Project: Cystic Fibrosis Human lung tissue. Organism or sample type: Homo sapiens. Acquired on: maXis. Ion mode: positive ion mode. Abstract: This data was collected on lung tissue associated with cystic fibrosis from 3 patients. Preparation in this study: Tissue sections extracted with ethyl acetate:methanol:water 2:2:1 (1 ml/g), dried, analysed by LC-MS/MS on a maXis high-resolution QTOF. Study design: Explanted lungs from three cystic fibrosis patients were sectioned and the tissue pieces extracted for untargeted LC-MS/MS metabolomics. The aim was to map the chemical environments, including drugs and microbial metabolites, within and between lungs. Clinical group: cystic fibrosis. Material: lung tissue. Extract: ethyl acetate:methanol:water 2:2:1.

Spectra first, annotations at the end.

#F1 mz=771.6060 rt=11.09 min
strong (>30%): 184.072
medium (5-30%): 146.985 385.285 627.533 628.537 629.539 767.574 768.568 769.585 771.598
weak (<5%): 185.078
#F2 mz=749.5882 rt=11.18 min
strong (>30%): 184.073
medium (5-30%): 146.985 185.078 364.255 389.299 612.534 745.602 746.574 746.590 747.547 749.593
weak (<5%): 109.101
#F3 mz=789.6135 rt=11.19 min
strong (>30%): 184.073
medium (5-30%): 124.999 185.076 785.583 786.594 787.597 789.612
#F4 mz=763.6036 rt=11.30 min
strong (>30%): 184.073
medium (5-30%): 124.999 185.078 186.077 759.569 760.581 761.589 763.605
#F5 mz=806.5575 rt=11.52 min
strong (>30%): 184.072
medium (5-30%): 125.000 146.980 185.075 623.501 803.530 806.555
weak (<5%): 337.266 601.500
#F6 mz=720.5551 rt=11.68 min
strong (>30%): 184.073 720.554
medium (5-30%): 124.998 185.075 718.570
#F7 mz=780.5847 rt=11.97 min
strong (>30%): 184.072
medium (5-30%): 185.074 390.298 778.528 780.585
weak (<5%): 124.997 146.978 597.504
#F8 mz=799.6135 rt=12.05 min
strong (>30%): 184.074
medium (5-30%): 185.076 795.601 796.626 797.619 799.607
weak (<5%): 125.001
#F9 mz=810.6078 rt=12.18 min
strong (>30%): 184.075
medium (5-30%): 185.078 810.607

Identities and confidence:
F1 (771.6060): No annotation.
F2 (749.5882): Not annotated.
F3 (789.6135): Unknown.
F4 (763.6036): No annotation.
F5 (806.5575): No annotation.
F6 (720.5551): Lipid: PC 31:0 (C39H78NO8P, [M+H]+). Only the total of carbons and double bonds is known.
F7 (780.5847): Unknown.
F8 (799.6135): No confident match or formula.
F9 (810.6078): C46H85NO8P+; most likely C46H84NO8P as [M+H]+. No structure assigned. Confidence 0.97.
